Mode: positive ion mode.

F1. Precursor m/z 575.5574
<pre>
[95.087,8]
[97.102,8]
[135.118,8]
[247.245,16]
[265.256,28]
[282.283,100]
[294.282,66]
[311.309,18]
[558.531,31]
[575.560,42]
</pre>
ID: Likely formula C37H70N2O2 ([M+H]+, ion C37H71N2O2+). RT = 66.6 min.
Chance of each structure for C37H70N2O2 [M+H]+: N-[[[(E)-octadec-9-enoyl]amino]methyl]octadec-9-enamide, CCCCCCCCC=CCCCCCCCC(=O)NCNC(=O)CCCCCCCC=CCCCCCCCC: 43%; not listed: 57%
Peak formulas, by exact mass: m/z 575.560 C37H71N2O2+ precursor; m/z 558.531 C37H68NO2+; m/z 311.309 C19H39N2O+; m/z 294.282 C19H36NO+; m/z 282.283 C18H36NO+; m/z 265.256 C18H33O+; m/z 247.245 C18H31+; m/z 135.118 C10H15+; m/z 97.102 C7H13+; m/z 95.087 C7H11+

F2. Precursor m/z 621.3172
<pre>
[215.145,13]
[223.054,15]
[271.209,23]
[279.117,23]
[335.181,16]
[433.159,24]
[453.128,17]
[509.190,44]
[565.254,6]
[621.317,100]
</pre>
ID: Likely formula C33H50O7P2 ([M+H]+, ion C33H51O7P2+). Class: Benzene and substituted derivatives. RT = 67.5 min.
Chance of each structure for C33H50O7P2 [M+H]+: CC(C)(C)c1ccc(OP2OCC3(CO2)COP(=O)(Oc2ccc(C(C)(C)C)cc2C(C)(C)C)OC3)c(C(C)(C)C)c1: 30%; CC(C)(C)c1ccc(OP2(=O)OCC3(CO2)COP(=O)(c2ccc(C(C)(C)C)cc2C(C)(C)C)OC3)c(C(C)(C)C)c1 (in silico): 4%; not listed: 66%
Peak formulas, by exact mass: m/z 621.317 C33H51O7P2+ precursor; m/z 565.254 C29H43O7P2+; m/z 509.190 C25H35O7P2+; m/z 453.128 C21H27O7P2+; m/z 433.159 C19H31O7P2+; m/z 271.209 C19H27O+; m/z 215.145 C15H19O+

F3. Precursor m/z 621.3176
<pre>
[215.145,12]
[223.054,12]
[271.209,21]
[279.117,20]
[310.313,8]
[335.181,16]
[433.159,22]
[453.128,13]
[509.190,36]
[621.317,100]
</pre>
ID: Likely formula C33H50O7P2 ([M+H]+, ion C33H51O7P2+). RT = 68.7 min.
Chance of each structure for C33H50O7P2 [M+H]+: CC(C)(C)c1ccc(OP2OCC3(CO2)COP(=O)(Oc2ccc(C(C)(C)C)cc2C(C)(C)C)OC3)c(C(C)(C)C)c1: 30%; CC(C)(C)c1ccc(OP2(=O)OCC3(CO2)COP(=O)(c2ccc(C(C)(C)C)cc2C(C)(C)C)OC3)c(C(C)(C)C)c1 (in silico): 4%; not listed: 66%
Peak formulas, by exact mass: m/z 621.317 C33H51O7P2+ precursor; m/z 509.190 C25H35O7P2+; m/z 453.128 C21H27O7P2+; m/z 433.159 C19H31O7P2+; m/z 271.209 C19H27O+; m/z 223.054 C11H12O3P+; m/z 215.145 C15H19O+

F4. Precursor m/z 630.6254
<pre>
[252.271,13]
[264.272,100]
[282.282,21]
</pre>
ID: Level 3: Cer 18:1;O2/24:1 | C42H81NO3 | [M+H-H2O]+. RT = 69.3 min.
Peak formulas, by exact mass: m/z 282.282 C18H36NO+; m/z 264.272 C18H34N+; m/z 252.271 C17H34N+

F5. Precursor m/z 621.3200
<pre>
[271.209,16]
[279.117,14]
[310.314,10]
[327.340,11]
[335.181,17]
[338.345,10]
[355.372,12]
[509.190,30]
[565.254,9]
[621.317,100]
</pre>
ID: Likely formula C33H50O7P2 ([M+H]+, ion C33H51O7P2+). Class: Benzene and substituted derivatives. RT = 69.8 min.
Chance of each structure for C33H50O7P2 [M+H]+: CC(C)(C)c1ccc(OP2OCC3(CO2)COP(=O)(Oc2ccc(C(C)(C)C)cc2C(C)(C)C)OC3)c(C(C)(C)C)c1: 30%; CC(C)(C)c1ccc(OP2(=O)OCC3(CO2)COP(=O)(c2ccc(C(C)(C)C)cc2C(C)(C)C)OC3)c(C(C)(C)C)c1 (in silico): 4%; not listed: 66%
Peak formulas, by exact mass: m/z 621.317 C33H51O7P2+ precursor; m/z 565.254 C29H43O7P2+; m/z 509.190 C25H35O7P2+; m/z 271.209 C19H27O+

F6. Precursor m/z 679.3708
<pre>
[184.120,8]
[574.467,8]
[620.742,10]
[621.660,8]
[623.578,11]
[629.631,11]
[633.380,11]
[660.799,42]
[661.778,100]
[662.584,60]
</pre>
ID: Not annotated. RT = 70.0 min

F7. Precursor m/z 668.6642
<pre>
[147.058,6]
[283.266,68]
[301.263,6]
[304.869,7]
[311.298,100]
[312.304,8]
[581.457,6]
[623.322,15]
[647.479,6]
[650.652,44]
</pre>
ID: Composition C42H86NO4+; not identified further. RT = 70.2 min.
Peak formulas, by exact mass: m/z 650.652 C42H84NO3+; m/z 311.298 C20H39O2+; m/z 283.266 C18H35O2+

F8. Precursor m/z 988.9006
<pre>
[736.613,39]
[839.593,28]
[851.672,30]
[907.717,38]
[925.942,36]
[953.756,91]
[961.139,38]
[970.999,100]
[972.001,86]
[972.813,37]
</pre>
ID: No annotation. RT = 70.8 min

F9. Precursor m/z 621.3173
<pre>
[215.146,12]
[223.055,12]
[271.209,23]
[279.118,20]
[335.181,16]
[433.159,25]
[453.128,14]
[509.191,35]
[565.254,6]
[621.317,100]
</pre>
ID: Likely formula C33H50O7P2 ([M+H]+, ion C33H51O7P2+). Class: Benzene and substituted derivatives. RT = 70.9 min.
Chance of each structure for C33H50O7P2 [M+H]+: CC(C)(C)c1ccc(OP2OCC3(CO2)COP(=O)(Oc2ccc(C(C)(C)C)cc2C(C)(C)C)OC3)c(C(C)(C)C)c1: 30%; CC(C)(C)c1ccc(OP2(=O)OCC3(CO2)COP(=O)(c2ccc(C(C)(C)C)cc2C(C)(C)C)OC3)c(C(C)(C)C)c1 (in silico): 4%; not listed: 66%
Peak formulas, by exact mass: m/z 621.317 C33H51O7P2+ precursor; m/z 565.254 C29H43O7P2+; m/z 509.191 C25H35O7P2+; m/z 453.128 C21H27O7P2+; m/z 433.159 C19H31O7P2+; m/z 271.209 C19H27O+; m/z 215.146 C15H19O+

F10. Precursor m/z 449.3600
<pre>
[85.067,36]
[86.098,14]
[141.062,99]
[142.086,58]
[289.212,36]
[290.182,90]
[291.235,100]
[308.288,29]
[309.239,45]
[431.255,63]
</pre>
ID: No confident match or formula. RT = 71.1 min

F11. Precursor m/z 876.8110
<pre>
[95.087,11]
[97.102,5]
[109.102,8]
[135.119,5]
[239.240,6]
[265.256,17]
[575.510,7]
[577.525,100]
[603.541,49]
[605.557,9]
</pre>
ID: triacylglycerol; TG 52:2; C55H102O6; [M+NH4]+. RT = 71.4 min.
Peak formulas, by exact mass: m/z 605.557 C39H73O4+; m/z 603.541 C39H71O4+; m/z 577.525 C37H69O4+; m/z 575.510 C37H67O4+; m/z 265.256 C18H33O+; m/z 239.240 C16H31O+; m/z 135.119 C10H15+; m/z 109.102 C8H13+; m/z 97.102 C7H13+; m/z 95.087 C7H11+

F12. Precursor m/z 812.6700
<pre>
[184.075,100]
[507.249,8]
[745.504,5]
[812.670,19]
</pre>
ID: Unassigned. RT = 71.9 min

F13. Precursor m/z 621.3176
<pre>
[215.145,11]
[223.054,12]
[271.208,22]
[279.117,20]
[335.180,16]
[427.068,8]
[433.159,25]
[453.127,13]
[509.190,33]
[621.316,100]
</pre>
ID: Likely formula C33H50O7P2 ([M+H]+, ion C33H51O7P2+). Class: Benzene and substituted derivatives. RT = 72.0 min.
Chance of each structure for C33H50O7P2 [M+H]+: CC(C)(C)c1ccc(OP2OCC3(CO2)COP(=O)(Oc2ccc(C(C)(C)C)cc2C(C)(C)C)OC3)c(C(C)(C)C)c1: 30%; CC(C)(C)c1ccc(OP2(=O)OCC3(CO2)COP(=O)(c2ccc(C(C)(C)C)cc2C(C)(C)C)OC3)c(C(C)(C)C)c1 (in silico): 4%; not listed: 66%
Peak formulas, by exact mass: m/z 621.316 C33H51O7P2+ precursor; m/z 509.190 C25H35O7P2+; m/z 453.127 C21H27O7P2+; m/z 433.159 C19H31O7P2+; m/z 271.208 C19H27O+; m/z 223.054 C11H12O3P+; m/z 215.145 C15H19O+

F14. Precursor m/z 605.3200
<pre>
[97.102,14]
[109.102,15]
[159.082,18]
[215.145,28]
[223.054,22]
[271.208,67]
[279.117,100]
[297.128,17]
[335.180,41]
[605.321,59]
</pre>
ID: [M+H]+ of C33H50O6P2. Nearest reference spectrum Bis (2,4-di-tert-butylphenyl) pentaerythritol diphosphite, CC(C)(C)c1ccc(OP2OCC3(CO2)COP(Oc2ccc(C(C)(C)C)cc2C(C)(C)C)OC3)c(C(C)(C)C)c1; the fit is partial, so an isomer is as likely. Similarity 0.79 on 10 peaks. RT = 72.4 min.
Peak formulas, by exact mass: m/z 605.321 C33H51O6P2+ precursor; m/z 271.208 C19H27O+; m/z 215.145 C15H19O+; m/z 159.082 C11H11O+

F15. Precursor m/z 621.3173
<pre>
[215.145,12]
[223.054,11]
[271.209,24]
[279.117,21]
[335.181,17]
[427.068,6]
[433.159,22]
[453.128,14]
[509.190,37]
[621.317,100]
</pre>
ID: Likely formula C33H50O7P2 ([M+H]+, ion C33H51O7P2+). Class: Benzene and substituted derivatives. RT = 73.0 min.
Chance of each structure for C33H50O7P2 [M+H]+: CC(C)(C)c1ccc(OP2OCC3(CO2)COP(=O)(Oc2ccc(C(C)(C)C)cc2C(C)(C)C)OC3)c(C(C)(C)C)c1: 30%; CC(C)(C)c1ccc(OP2(=O)OCC3(CO2)COP(=O)(c2ccc(C(C)(C)C)cc2C(C)(C)C)OC3)c(C(C)(C)C)c1 (in silico): 4%; not listed: 66%
Peak formulas, by exact mass: m/z 621.317 C33H51O7P2+ precursor; m/z 509.190 C25H35O7P2+; m/z 453.128 C21H27O7P2+; m/z 433.159 C19H31O7P2+; m/z 271.209 C19H27O+; m/z 215.145 C15H19O+

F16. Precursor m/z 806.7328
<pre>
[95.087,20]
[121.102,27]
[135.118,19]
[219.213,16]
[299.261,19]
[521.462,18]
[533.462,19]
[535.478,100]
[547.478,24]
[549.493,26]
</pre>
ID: Lipid: TG 47:2 (C50H92O6, [M+NH4]+). Sum composition; the individual chains are not resolved. RT = 73.2 min.
Peak formulas, by exact mass: m/z 549.493 C35H65O4+; m/z 547.478 C35H63O4+; m/z 535.478 C34H63O4+; m/z 533.462 C34H61O4+; m/z 521.462 C33H61O4+; m/z 299.261 C18H35O3+; m/z 219.213 C16H27+; m/z 135.118 C10H15+; m/z 121.102 C9H13+; m/z 95.087 C7H11+

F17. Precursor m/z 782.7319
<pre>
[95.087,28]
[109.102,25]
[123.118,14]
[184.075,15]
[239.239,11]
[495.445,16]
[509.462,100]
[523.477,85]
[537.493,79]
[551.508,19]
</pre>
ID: triacylglycerol; TG 45:0; C48H92O6; [M+NH4]+. Sum composition; the individual chains are not resolved. RT = 73.5 min.
Peak formulas, by exact mass: m/z 551.508 C35H67O4+; m/z 537.493 C34H65O4+; m/z 523.477 C33H63O4+; m/z 509.462 C32H61O4+; m/z 495.445 C31H59O4+; m/z 239.239 C16H31O+; m/z 123.118 C9H15+; m/z 109.102 C8H13+; m/z 95.087 C7H11+

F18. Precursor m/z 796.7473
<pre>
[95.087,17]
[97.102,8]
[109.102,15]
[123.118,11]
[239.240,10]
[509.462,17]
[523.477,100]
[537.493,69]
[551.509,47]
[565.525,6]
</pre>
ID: Level 3: TG 46:0 | C49H94O6 | [M+NH4]+. Only the total of carbons and double bonds is known. RT = 73.8 min.
Peak formulas, by exact mass: m/z 565.525 C36H69O4+; m/z 551.509 C35H67O4+; m/z 537.493 C34H65O4+; m/z 523.477 C33H63O4+; m/z 509.462 C32H61O4+; m/z 239.240 C16H31O+; m/z 123.118 C9H15+; m/z 109.102 C8H13+; m/z 97.102 C7H13+; m/z 95.087 C7H11+

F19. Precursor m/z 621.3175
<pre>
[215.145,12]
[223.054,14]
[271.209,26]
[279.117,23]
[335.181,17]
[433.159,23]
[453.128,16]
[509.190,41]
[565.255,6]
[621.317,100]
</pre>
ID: Likely formula C33H50O7P2 ([M+H]+, ion C33H51O7P2+). Class: Benzene and substituted derivatives. RT = 74.0 min.
Chance of each structure for C33H50O7P2 [M+H]+: CC(C)(C)c1ccc(OP2OCC3(CO2)COP(=O)(Oc2ccc(C(C)(C)C)cc2C(C)(C)C)OC3)c(C(C)(C)C)c1: 30%; CC(C)(C)c1ccc(OP2(=O)OCC3(CO2)COP(=O)(c2ccc(C(C)(C)C)cc2C(C)(C)C)OC3)c(C(C)(C)C)c1 (in silico): 4%; not listed: 66%
Peak formulas, by exact mass: m/z 621.317 C33H51O7P2+ precursor; m/z 565.255 C29H43O7P2+; m/z 509.190 C25H35O7P2+; m/z 453.128 C21H27O7P2+; m/z 433.159 C19H31O7P2+; m/z 271.209 C19H27O+; m/z 223.054 C11H12O3P+; m/z 215.145 C15H19O+

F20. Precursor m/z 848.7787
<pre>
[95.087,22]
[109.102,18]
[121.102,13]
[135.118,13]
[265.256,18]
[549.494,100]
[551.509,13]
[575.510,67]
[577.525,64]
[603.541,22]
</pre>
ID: Level 3: TG 50:2 | C53H98O6 | [M+NH4]+. Sum composition; the individual chains are not resolved. RT = 74.1 min.
Peak formulas, by exact mass: m/z 603.541 C39H71O4+; m/z 577.525 C37H69O4+; m/z 575.510 C37H67O4+; m/z 551.509 C35H67O4+; m/z 549.494 C35H65O4+; m/z 265.256 C18H33O+; m/z 135.118 C10H15+; m/z 121.102 C9H13+; m/z 109.102 C8H13+; m/z 95.087 C7H11+

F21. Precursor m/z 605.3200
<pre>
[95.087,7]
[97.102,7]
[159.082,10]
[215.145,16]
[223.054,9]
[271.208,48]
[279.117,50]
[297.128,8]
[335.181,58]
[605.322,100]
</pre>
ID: C33H50O6P2, [M+H]+: Bis (2,4-di-tert-butylphenyl) pentaerythritol diphosphite or an isomer (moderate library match). c1(C(C)(C)C)cc(C(C)(C)C)ccc1OP1OCC2(COP(Oc3ccc(C(C)(C)C)cc3C(C)(C)C)OC2)CO1. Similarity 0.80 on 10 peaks. RT = 74.5 min.
Peak formulas, by exact mass: m/z 605.322 C33H51O6P2+ precursor; m/z 271.208 C19H27O+; m/z 215.145 C15H19O+; m/z 159.082 C11H11O+

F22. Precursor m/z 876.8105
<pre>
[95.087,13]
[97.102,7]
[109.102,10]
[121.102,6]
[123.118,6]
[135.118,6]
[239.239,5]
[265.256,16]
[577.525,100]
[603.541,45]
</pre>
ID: triacylglycerol; TG 52:2; C55H102O6; [M+NH4]+. RT = 74.6 min.
Peak formulas, by exact mass: m/z 603.541 C39H71O4+; m/z 577.525 C37H69O4+; m/z 265.256 C18H33O+; m/z 239.239 C16H31O+; m/z 135.118 C10H15+; m/z 123.118 C9H15+; m/z 121.102 C9H13+; m/z 109.102 C8H13+; m/z 97.102 C7H13+; m/z 95.087 C7H11+

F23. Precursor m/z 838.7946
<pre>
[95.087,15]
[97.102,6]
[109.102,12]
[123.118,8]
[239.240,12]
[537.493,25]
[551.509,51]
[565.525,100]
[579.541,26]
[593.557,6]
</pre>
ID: triacylglycerol; TG 49:0; C52H100O6; [M+NH4]+. Only the total of carbons and double bonds is known. RT = 74.8 min.
Peak formulas, by exact mass: m/z 593.557 C38H73O4+; m/z 579.541 C37H71O4+; m/z 565.525 C36H69O4+; m/z 551.509 C35H67O4+; m/z 537.493 C34H65O4+; m/z 239.240 C16H31O+; m/z 123.118 C9H15+; m/z 109.102 C8H13+; m/z 97.102 C7H13+; m/z 95.087 C7H11+

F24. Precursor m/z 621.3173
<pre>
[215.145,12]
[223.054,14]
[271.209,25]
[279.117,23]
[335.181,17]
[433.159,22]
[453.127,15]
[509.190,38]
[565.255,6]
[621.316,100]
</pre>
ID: Likely formula C33H50O7P2 ([M+H]+, ion C33H51O7P2+). Class: Benzene and substituted derivatives. RT = 75.0 min.
Chance of each structure for C33H50O7P2 [M+H]+: CC(C)(C)c1ccc(OP2OCC3(CO2)COP(=O)(Oc2ccc(C(C)(C)C)cc2C(C)(C)C)OC3)c(C(C)(C)C)c1: 30%; CC(C)(C)c1ccc(OP2(=O)OCC3(CO2)COP(=O)(c2ccc(C(C)(C)C)cc2C(C)(C)C)OC3)c(C(C)(C)C)c1 (in silico): 4%; not listed: 66%
Peak formulas, by exact mass: m/z 621.316 C33H51O7P2+ precursor; m/z 565.255 C29H43O7P2+; m/z 509.190 C25H35O7P2+; m/z 453.127 C21H27O7P2+; m/z 433.159 C19H31O7P2+; m/z 271.209 C19H27O+; m/z 215.145 C15H19O+

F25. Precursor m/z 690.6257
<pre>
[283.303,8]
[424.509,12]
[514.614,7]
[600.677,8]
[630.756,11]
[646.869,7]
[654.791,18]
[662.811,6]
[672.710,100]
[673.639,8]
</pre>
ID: No annotation. RT = 75.2 min

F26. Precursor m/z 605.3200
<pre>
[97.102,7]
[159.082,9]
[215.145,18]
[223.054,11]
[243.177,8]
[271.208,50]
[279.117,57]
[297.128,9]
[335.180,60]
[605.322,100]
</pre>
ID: [M+H]+ of C33H50O6P2. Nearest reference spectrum Bis (2,4-di-tert-butylphenyl) pentaerythritol diphosphite, CC(C)(C)c1ccc(OP2OCC3(CO2)COP(Oc2ccc(C(C)(C)C)cc2C(C)(C)C)OC3)c(C(C)(C)C)c1; the fit is partial, so an isomer is as likely. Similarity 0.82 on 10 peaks. RT = 75.6 min.
Peak formulas, by exact mass: m/z 605.322 C33H51O6P2+ precursor; m/z 271.208 C19H27O+; m/z 243.177 C17H23O+; m/z 223.054 C11H12O3P+; m/z 215.145 C15H19O+; m/z 159.082 C11H11O+

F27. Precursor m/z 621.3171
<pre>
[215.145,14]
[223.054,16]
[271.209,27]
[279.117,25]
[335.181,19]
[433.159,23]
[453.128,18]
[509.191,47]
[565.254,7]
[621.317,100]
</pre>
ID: Likely formula C33H50O7P2 ([M+H]+, ion C33H51O7P2+). Class: Benzene and substituted derivatives. RT = 76.2 min.
Chance of each structure for C33H50O7P2 [M+H]+: CC(C)(C)c1ccc(OP2OCC3(CO2)COP(=O)(Oc2ccc(C(C)(C)C)cc2C(C)(C)C)OC3)c(C(C)(C)C)c1: 30%; CC(C)(C)c1ccc(OP2(=O)OCC3(CO2)COP(=O)(c2ccc(C(C)(C)C)cc2C(C)(C)C)OC3)c(C(C)(C)C)c1 (in silico): 4%; not listed: 66%
Peak formulas, by exact mass: m/z 621.317 C33H51O7P2+ precursor; m/z 565.254 C29H43O7P2+; m/z 509.191 C25H35O7P2+; m/z 453.128 C21H27O7P2+; m/z 433.159 C19H31O7P2+; m/z 271.209 C19H27O+; m/z 223.054 C11H12O3P+; m/z 215.145 C15H19O+

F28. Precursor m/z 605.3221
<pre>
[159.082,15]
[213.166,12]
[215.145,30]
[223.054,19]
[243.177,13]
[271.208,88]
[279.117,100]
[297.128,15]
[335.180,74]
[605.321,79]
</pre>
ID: Bis (2,4-di-tert-butylphenyl) pentaerythritol diphosphite, CC(C)(C)c1ccc(OP2OCC3(CO2)COP(Oc2ccc(C(C)(C)C)cc2C(C)(C)C)OC3)c(C(C)(C)C)c1 or a close isomer (C33H50O6P2, [M+H]+). Class: Benzene and substituted derivatives. RT = 76.7 min.
Chance of each structure for C33H50O6P2 [M+H]+: Bis (2,4-di-tert-butylphenyl) pentaerythritol diphosphite, CC(C)(C)c1ccc(OP2OCC3(CO2)COP(Oc2ccc(C(C)(C)C)cc2C(C)(C)C)OC3)c(C(C)(C)C)c1: 38%; not listed: 62%
Peak formulas, by exact mass: m/z 605.321 C33H51O6P2+ precursor; m/z 271.208 C19H27O+; m/z 243.177 C17H23O+; m/z 215.145 C15H19O+; m/z 213.166 C16H21+; m/z 159.082 C11H11O+

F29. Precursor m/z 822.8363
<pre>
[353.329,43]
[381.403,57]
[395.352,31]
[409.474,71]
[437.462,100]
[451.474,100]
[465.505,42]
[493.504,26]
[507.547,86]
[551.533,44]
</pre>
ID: No annotation. RT = 76.9 min

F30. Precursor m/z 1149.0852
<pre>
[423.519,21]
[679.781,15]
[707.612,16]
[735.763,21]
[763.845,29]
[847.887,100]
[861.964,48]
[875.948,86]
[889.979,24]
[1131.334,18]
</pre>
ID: Unknown. RT = 77.0 min

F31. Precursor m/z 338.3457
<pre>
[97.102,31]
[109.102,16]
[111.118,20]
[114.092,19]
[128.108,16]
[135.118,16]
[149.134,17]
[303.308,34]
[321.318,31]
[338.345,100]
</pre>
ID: Likely formula C22H43NO ([M+H]+, ion C22H44NO+). Class: Fatty Acyls. RT = 77.0 min.
Peak formulas, by exact mass: m/z 338.345 C22H44NO+ precursor; m/z 321.318 C22H41O+; m/z 303.308 C22H39+; m/z 149.134 C11H17+; m/z 135.118 C10H15+; m/z 128.108 C7H14NO+; m/z 114.092 C6H12NO+; m/z 111.118 C8H15+; m/z 109.102 C8H13+; m/z 97.102 C7H13+

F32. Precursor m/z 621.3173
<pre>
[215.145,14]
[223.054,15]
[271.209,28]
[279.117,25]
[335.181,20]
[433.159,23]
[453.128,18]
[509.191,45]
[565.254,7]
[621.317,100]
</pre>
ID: Likely formula C33H50O7P2 ([M+H]+, ion C33H51O7P2+). Class: Benzene and substituted derivatives. RT = 77.2 min.
Chance of each structure for C33H50O7P2 [M+H]+: CC(C)(C)c1ccc(OP2OCC3(CO2)COP(=O)(Oc2ccc(C(C)(C)C)cc2C(C)(C)C)OC3)c(C(C)(C)C)c1: 30%; CC(C)(C)c1ccc(OP2(=O)OCC3(CO2)COP(=O)(c2ccc(C(C)(C)C)cc2C(C)(C)C)OC3)c(C(C)(C)C)c1 (in silico): 4%; not listed: 66%
Peak formulas, by exact mass: m/z 621.317 C33H51O7P2+ precursor; m/z 565.254 C29H43O7P2+; m/z 509.191 C25H35O7P2+; m/z 453.128 C21H27O7P2+; m/z 433.159 C19H31O7P2+; m/z 271.209 C19H27O+; m/z 215.145 C15H19O+

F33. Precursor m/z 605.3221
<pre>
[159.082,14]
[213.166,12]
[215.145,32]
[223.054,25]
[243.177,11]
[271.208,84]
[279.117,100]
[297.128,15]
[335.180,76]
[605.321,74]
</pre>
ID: Bis (2,4-di-tert-butylphenyl) pentaerythritol diphosphite, CC(C)(C)c1ccc(OP2OCC3(CO2)COP(Oc2ccc(C(C)(C)C)cc2C(C)(C)C)OC3)c(C(C)(C)C)c1 or a close isomer (C33H50O6P2, [M+H]+). Class: Benzene and substituted derivatives. RT = 77.7 min.
Chance of each structure for C33H50O6P2 [M+H]+: Bis (2,4-di-tert-butylphenyl) pentaerythritol diphosphite, CC(C)(C)c1ccc(OP2OCC3(CO2)COP(Oc2ccc(C(C)(C)C)cc2C(C)(C)C)OC3)c(C(C)(C)C)c1: 38%; not listed: 62%
Peak formulas, by exact mass: m/z 605.321 C33H51O6P2+ precursor; m/z 271.208 C19H27O+; m/z 243.177 C17H23O+; m/z 215.145 C15H19O+; m/z 213.166 C16H21+; m/z 159.082 C11H11O+

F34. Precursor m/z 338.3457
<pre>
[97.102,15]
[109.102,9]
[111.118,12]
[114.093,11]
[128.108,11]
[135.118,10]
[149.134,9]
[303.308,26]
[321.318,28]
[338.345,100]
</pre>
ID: Likely formula C22H43NO ([M+H]+, ion C22H44NO+). Class: Fatty Acyls. RT = 78.1 min.
Peak formulas, by exact mass: m/z 338.345 C22H44NO+ precursor; m/z 321.318 C22H41O+; m/z 303.308 C22H39+; m/z 149.134 C11H17+; m/z 135.118 C10H15+; m/z 128.108 C7H14NO+; m/z 114.093 C6H12NO+; m/z 111.118 C8H15+; m/z 109.102 C8H13+; m/z 97.102 C7H13+

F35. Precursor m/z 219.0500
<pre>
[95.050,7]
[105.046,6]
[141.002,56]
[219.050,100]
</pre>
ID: Likely formula C12H10O2S ([M+H]+, ion C12H11O2S+). Class: Benzene and substituted derivatives. RT = 78.1 min.
Chance of each structure for C12H10O2S [M+H]+: Diphenylsulfone, O=S(=O)(c1ccccc1)c1ccccc1: 44%; not listed: 56%
Peak formulas, by exact mass: m/z 219.050 C12H11O2S+ precursor; m/z 141.002 C6H5O2S+; m/z 95.050 C6H7O+

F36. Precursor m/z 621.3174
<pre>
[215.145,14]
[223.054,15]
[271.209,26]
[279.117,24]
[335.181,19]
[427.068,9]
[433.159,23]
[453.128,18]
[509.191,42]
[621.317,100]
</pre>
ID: Likely formula C33H50O7P2 ([M+H]+, ion C33H51O7P2+). Class: Benzene and substituted derivatives. RT = 78.3 min.
Chance of each structure for C33H50O7P2 [M+H]+: CC(C)(C)c1ccc(OP2OCC3(CO2)COP(=O)(Oc2ccc(C(C)(C)C)cc2C(C)(C)C)OC3)c(C(C)(C)C)c1: 30%; CC(C)(C)c1ccc(OP2(=O)OCC3(CO2)COP(=O)(c2ccc(C(C)(C)C)cc2C(C)(C)C)OC3)c(C(C)(C)C)c1 (in silico): 4%; not listed: 66%
Peak formulas, by exact mass: m/z 621.317 C33H51O7P2+ precursor; m/z 509.191 C25H35O7P2+; m/z 453.128 C21H27O7P2+; m/z 433.159 C19H31O7P2+; m/z 271.209 C19H27O+; m/z 223.054 C11H12O3P+; m/z 215.145 C15H19O+

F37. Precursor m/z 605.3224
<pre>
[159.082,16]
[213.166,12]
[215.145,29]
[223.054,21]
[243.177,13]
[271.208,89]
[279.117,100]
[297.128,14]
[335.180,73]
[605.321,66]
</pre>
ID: Bis (2,4-di-tert-butylphenyl) pentaerythritol diphosphite, CC(C)(C)c1ccc(OP2OCC3(CO2)COP(Oc2ccc(C(C)(C)C)cc2C(C)(C)C)OC3)c(C(C)(C)C)c1 or a close isomer (C33H50O6P2, [M+H]+). Class: Benzene and substituted derivatives. RT = 78.8 min.
Chance of each structure for C33H50O6P2 [M+H]+: Bis (2,4-di-tert-butylphenyl) pentaerythritol diphosphite, CC(C)(C)c1ccc(OP2OCC3(CO2)COP(Oc2ccc(C(C)(C)C)cc2C(C)(C)C)OC3)c(C(C)(C)C)c1: 38%; not listed: 62%
Peak formulas, by exact mass: m/z 605.321 C33H51O6P2+ precursor; m/z 271.208 C19H27O+; m/z 243.177 C17H23O+; m/z 215.145 C15H19O+; m/z 213.166 C16H21+; m/z 159.082 C11H11O+

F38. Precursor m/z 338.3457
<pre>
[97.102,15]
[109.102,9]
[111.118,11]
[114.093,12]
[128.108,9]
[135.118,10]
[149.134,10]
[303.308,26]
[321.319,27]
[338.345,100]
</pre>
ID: Likely formula C22H43NO ([M+H]+, ion C22H44NO+). Class: Fatty Acyls. RT = 79.2 min.
Peak formulas, by exact mass: m/z 338.345 C22H44NO+ precursor; m/z 321.319 C22H41O+; m/z 303.308 C22H39+; m/z 149.134 C11H17+; m/z 135.118 C10H15+; m/z 128.108 C7H14NO+; m/z 114.093 C6H12NO+; m/z 111.118 C8H15+; m/z 109.102 C8H13+; m/z 97.102 C7H13+

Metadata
Sample origin: Mus musculus
Acquired on: LTQ Orbitrap Velos
Preparation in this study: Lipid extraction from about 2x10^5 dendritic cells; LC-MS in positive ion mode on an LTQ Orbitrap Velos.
Treatment: mock inoculum
Method: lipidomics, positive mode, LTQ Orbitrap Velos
Material: dendritic cells
Time: 8 h
Dataset: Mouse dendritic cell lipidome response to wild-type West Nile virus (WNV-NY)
